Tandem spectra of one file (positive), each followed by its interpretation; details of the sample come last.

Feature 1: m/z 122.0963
105.070(100) (C8H9+ (NH3 lost)),
106.073(3),
114.978(2),
122.097(34) (precursor)
Result: The ion is C8H12N+. Confidence 1.00. tR 8.3 min.

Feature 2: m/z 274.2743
89.083(12),
102.091(14) (C5H12NO+),
102.950(11),
212.233(11),
220.215(10),
255.246(7),
256.263(17) (C16H34NO+ (H2O lost)),
274.275(100) (precursor)
Result: The ion is C16H36NO2+. Confidence 0.99. tR 9.0 min.
Ranked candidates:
- Palmitic acid, CCCCCCCCCCCCCCCC(=O)O as [M+NH4]+: 26%
- Lauryldiethanolamine, CCCCCCCCCCCCN(CCO)CCO as [M+H]+: 4%
- other: 70%

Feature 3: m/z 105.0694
79.053(18) (C6H7+ (C2H2 lost)),
103.053(5),
105.069(100) (precursor)
Result: The ion is C8H9+. Confidence 1.00. tR 9.0 min.
Ranked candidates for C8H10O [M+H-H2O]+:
- 1-Phenylethanol, CC(O)c1ccccc1: 25%
- 1-ethenylcyclohexa-2,4-dien-1-ol, C=CC1(O)C=CC=CC1: 4%
- other: 71%

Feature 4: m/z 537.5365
86.100(4),
149.046(5),
157.065(5),
176.012(4),
254.244(5),
267.111(4),
281.292(33) (C18H37N2+),
282.278(100) (C18H36NO+),
285.029(4),
299.061(11),
299.303(34) (C18H39N2O+),
300.297(5),
310.104(5),
370.676(4),
422.243(4),
499.357(4),
520.152(5),
537.538(39) (precursor)
Result: Likely formula C34H68N2O2 ([M+H]+, ion C34H69N2O2+). Class: Fatty Acyls. Confidence 0.93. tR 9.0 min.
Ranked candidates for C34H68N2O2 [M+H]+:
- N-[2-(hexadecanoylamino)ethyl]hexadecanamide, CCCCCCCCCCCCCCCC(=O)NCCNC(=O)CCCCCCCCCCCCCCC: 40%
- 2-hexyl-N-[2-(2-hexyldecanoylamino)ethyl]decanamide, CCCCCCCCC(CCCCCC)C(=O)NCCNC(=O)C(CCCCCC)CCCCCCCC: 4%
- other: 56%

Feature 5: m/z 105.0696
79.054(18) (C6H7+ (C2H2 lost)),
103.052(6),
105.071(100)
Result: The ion is C8H9+. Confidence 1.00. tR 9.1 min.
Ranked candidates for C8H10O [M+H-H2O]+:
- 1-Phenylethanol, CC(O)c1ccccc1: 25%
- 1-ethenylcyclohexa-2,4-dien-1-ol, C=CC1(O)C=CC=CC1: 4%
- other: 71%

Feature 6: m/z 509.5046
226.214(5) (C14H28NO+),
243.247(4),
253.231(4),
253.264(33) (C16H33N2+),
254.247(100) (C16H32NO+),
255.253(18),
271.274(45) (C16H35N2O+),
272.278(6),
281.289(14),
282.279(97) (C18H36NO+),
283.282(21),
299.303(54) (C18H39N2O+),
300.311(5),
310.307(4),
311.310(5),
327.335(6) (C20H43N2O+),
491.487(4),
509.502(48) (precursor)
Result: Likely formula C32H64N2O2 ([M+H]+, ion C32H65N2O2+). Class: Fatty Acyls. Confidence 0.94. tR 9.3 min.
Ranked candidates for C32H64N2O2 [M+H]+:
- N-[2-(tetradecanoylamino)ethyl]hexadecanamide, CCCCCCCCCCCCCCCC(=O)NCCNC(=O)CCCCCCCCCCCCC: 50%
- other: 50%

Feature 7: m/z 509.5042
190.908(3),
243.242(5) (C14H31N2O+),
253.263(23) (C16H33N2+),
254.247(100) (C16H32NO+),
255.250(17),
271.274(63) (C16H35N2O+),
272.277(11),
281.293(27) (C18H37N2+),
282.280(93) (C18H36NO+),
283.279(11),
284.281(6),
299.305(64) (C18H39N2O+),
300.308(9),
310.319(4),
311.316(5),
327.335(5) (C20H43N2O+),
491.490(4),
509.506(77) (precursor)
Result: Likely formula C32H64N2O2 ([M+H]+, ion C32H65N2O2+). Class: Fatty Acyls. Confidence 0.92. tR 9.3 min.
Ranked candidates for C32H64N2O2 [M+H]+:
- N-[2-(tetradecanoylamino)ethyl]hexadecanamide, CCCCCCCCCCCCCCCC(=O)NCCNC(=O)CCCCCCCCCCCCC: 50%
- other: 50%

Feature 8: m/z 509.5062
225.233(10) (C14H29N2+),
226.219(7),
243.244(17) (C14H31N2O+),
253.263(15) (C16H33N2+),
254.248(100) (C16H32NO+),
271.271(48),
281.292(18) (C18H37N2+),
282.249(8),
282.279(77) (C18H36NO+),
283.283(14),
299.304(65) (C18H39N2O+),
300.306(14),
309.325(10) (C20H41N2+),
310.310(19) (C20H40NO+),
311.317(9),
327.341(9),
493.515(8),
509.502(57) (precursor)
Result: Likely formula C32H64N2O2 ([M+H]+, ion C32H65N2O2+). Class: Fatty Acyls. Confidence 0.91. tR 9.3 min.
Ranked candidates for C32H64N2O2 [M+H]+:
- N-[2-(tetradecanoylamino)ethyl]hexadecanamide, CCCCCCCCCCCCCCCC(=O)NCCNC(=O)CCCCCCCCCCCCC: 50%
- other: 50%

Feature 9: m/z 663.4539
225.045(7),
251.047(16),
307.110(12),
327.079(54),
328.082(12),
383.143(48),
384.144(22),
439.200(83) (C26H32O4P+),
440.208(34) (C26H33O4P+•),
441.203(6),
495.267(81) (C30H40O4P+),
496.266(23),
551.330(54) (C34H48O4P+),
552.316(10),
607.393(94) (C38H56O4P+ (C4H8 lost)),
608.398(46),
609.390(9),
663.453(100) (precursor)
Result: Formula C42H63O4P, ion [M+H]+. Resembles Tris(2,4-di-tert-butylphenyl)phosphate (CC(C)(C)c1ccc(OP(=O)(Oc2ccc(C(C)(C)C)cc2C(C)(C)C)Oc2ccc(C(C)(C)C)cc2C(C)(C)C)c(C(C)(C)C)c1) but not peak for peak; possibly an isomer. Class: Organic phosphoric acids and derivatives. tR 9.5 min.

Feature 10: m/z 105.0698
79.055(14) (C6H7+ (C2H2 lost)),
95.047(5),
105.069(100) (precursor)
Result: The ion is C8H9+. Confidence 0.98. tR 9.6 min.

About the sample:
Mass spectrometer: maXis
Run type: blank
Method: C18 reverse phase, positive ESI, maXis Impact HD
Dataset: HMP cultures full set
